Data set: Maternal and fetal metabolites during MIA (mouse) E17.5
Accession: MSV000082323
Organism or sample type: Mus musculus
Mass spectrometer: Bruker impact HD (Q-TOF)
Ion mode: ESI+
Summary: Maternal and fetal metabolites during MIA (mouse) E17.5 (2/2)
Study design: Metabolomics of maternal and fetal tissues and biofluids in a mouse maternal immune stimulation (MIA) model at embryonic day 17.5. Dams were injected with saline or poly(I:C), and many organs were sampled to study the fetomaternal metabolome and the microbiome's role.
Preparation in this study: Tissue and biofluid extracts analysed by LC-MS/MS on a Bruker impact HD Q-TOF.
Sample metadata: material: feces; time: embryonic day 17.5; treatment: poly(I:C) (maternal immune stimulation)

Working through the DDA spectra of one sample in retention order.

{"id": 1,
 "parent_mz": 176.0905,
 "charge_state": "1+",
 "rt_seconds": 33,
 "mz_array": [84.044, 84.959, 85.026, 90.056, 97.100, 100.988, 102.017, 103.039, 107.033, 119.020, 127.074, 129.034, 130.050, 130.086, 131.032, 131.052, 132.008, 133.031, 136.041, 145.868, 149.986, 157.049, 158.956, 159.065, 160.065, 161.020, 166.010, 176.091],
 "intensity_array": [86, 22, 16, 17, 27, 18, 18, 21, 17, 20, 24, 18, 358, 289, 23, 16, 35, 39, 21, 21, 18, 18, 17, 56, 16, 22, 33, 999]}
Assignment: C7H14NO4+; most likely C7H13NO4 as [M+H]+. No structure assigned. Likely class: Carboxylic acids and derivatives. Estimated probability 0.98.
Chance of each structure for C7H13NO4 [M+H]+: 48% Poly(gamma-ethyl L-glutamate), CCOC(=O)CCC(N)C(=O)O; 52% none of these
Fragment ions: 176.091 = C7H14NO4+ precursor; 159.065 = C7H11O4+; 131.032 = C5H7O4+; 130.086 = C6H12NO2+; 130.050 = C5H8NO3+; 107.033 = C3H7O4+; 103.039 = C4H7O3+; 90.056 = C3H8NO2+; 84.044 = C4H6NO+

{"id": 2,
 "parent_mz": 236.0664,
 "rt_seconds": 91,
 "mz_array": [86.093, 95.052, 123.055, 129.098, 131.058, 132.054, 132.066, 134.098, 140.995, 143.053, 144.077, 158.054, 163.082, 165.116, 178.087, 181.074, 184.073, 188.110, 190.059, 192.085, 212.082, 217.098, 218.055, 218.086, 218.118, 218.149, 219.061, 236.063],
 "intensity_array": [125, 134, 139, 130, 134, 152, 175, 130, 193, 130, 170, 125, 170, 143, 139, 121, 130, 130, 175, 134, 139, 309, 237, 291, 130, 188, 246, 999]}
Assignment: Unknown.

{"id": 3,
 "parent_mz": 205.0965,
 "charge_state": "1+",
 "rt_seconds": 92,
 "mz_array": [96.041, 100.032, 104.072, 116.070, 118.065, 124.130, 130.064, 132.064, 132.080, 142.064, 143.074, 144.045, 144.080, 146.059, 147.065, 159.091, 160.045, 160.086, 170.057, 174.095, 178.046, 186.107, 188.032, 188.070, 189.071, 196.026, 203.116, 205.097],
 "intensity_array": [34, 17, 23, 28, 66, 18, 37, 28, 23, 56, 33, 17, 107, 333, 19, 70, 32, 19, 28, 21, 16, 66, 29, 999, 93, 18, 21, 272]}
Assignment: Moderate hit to Tryptophan, NC(Cc1c[nH]c2ccccc12)C(=O)O; C11H12N2O2 as [M+H]+. The formula is firmer than the structure. Alternative with the same formula: O=C(O)CNCc1c[nH]c2ccccc12. (Indoles and derivatives).
Fragment ions: 205.097 = C11H13N2O2+ precursor; 188.070 = C11H10NO2+; 159.091 = C10H11N2+; 146.059 = C9H8NO+; 144.080 = C10H10N+; 142.064 = C10H8N+; 132.080 = C9H10N+; 130.064 = C9H8N+; 118.065 = C8H8N+

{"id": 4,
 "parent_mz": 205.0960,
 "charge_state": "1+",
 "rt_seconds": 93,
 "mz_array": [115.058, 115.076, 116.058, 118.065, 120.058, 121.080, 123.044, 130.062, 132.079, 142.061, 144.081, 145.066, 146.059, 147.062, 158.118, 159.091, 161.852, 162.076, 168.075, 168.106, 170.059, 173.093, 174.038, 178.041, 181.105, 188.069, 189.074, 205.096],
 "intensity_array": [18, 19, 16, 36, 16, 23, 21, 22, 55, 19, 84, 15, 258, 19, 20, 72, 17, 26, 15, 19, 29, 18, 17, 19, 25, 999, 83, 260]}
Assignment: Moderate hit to Tryptophan, c12ccccc1[nH]cc2CC(N)C(=O)O; C11H12N2O2 as [M+H]+. The formula is firmer than the structure. The isomer O=C(O)CNCc1c[nH]c2ccccc12 fits about as well. Belongs to Indoles and derivatives.
Fragment ions: 205.096 = C11H13N2O2+ precursor; 188.069 = C11H10NO2+; 170.059 = C11H8NO+; 159.091 = C10H11N2+; 146.059 = C9H8NO+; 144.081 = C10H10N+; 132.079 = C9H10N+; 118.065 = C8H8N+

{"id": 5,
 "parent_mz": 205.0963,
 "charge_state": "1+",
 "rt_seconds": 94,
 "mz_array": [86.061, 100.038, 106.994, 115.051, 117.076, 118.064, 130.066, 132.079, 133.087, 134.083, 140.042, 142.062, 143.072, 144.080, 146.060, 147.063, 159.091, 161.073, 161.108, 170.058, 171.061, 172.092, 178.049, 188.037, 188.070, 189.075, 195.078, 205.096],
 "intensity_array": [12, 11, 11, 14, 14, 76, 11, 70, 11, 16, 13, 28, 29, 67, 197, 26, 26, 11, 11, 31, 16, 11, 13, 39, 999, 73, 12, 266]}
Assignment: [M+H]+ of Tryptophan (C11H12N2O2); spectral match. NC(Cc1c[nH]c2ccccc12)C(=O)O The isomer O=C(O)CNCc1c[nH]c2ccccc12 fits about as well. Compound class: Organoheterocyclic compounds > Indoles and derivatives.
Fragment ions: 205.096 = C11H13N2O2+ precursor; 188.070 = C11H10NO2+; 170.058 = C11H8NO+; 159.091 = C10H11N2+; 146.060 = C9H8NO+; 144.080 = C10H10N+; 132.079 = C9H10N+; 118.064 = C8H8N+

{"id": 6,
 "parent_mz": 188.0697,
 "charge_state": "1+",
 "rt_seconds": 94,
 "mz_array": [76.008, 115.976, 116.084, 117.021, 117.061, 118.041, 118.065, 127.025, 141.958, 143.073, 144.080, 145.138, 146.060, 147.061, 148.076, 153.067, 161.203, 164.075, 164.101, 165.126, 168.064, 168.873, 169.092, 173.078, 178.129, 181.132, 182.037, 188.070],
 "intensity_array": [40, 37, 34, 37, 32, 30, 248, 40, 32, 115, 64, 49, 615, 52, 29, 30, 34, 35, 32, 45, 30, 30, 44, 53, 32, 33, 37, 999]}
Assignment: The ion is C11H10NO2+. Likely class: Indoles and derivatives. Estimated probability 0.99.
Fragment ions: 188.070 = C11H10NO2+ precursor; 146.060 = C9H8NO+; 144.080 = C10H10N+; 143.073 = C10H9N+•; 118.065 = C8H8N+

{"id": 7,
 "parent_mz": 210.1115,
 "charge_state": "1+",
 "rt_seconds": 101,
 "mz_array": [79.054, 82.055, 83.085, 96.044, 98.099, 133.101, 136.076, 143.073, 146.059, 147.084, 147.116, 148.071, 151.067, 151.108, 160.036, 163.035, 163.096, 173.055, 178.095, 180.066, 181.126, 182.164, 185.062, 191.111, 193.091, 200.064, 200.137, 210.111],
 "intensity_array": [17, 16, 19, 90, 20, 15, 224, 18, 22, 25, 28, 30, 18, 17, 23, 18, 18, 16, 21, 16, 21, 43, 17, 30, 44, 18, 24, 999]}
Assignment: C11H16NO3+; most likely C11H15NO3 as [M+H]+. No structure assigned. Estimated probability 0.92.
Fragment ions: 210.111 = C11H16NO3+ precursor; 146.059 = C9H8NO+; 136.076 = C8H10NO+; 133.101 = C10H13+; 96.044 = C5H6NO+; 83.085 = C6H11+; 79.054 = C6H7+

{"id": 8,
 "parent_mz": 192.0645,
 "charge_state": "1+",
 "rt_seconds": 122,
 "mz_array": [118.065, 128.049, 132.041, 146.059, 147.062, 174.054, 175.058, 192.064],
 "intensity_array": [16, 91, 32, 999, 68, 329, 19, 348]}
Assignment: The ion is C10H10NO3+. Likely class: Indoles and derivatives. Estimated probability 1.00.
Fragment ions: 192.064 = C10H10NO3+ precursor; 174.054 = C10H8NO2+; 146.059 = C9H8NO+; 128.049 = C9H6N+
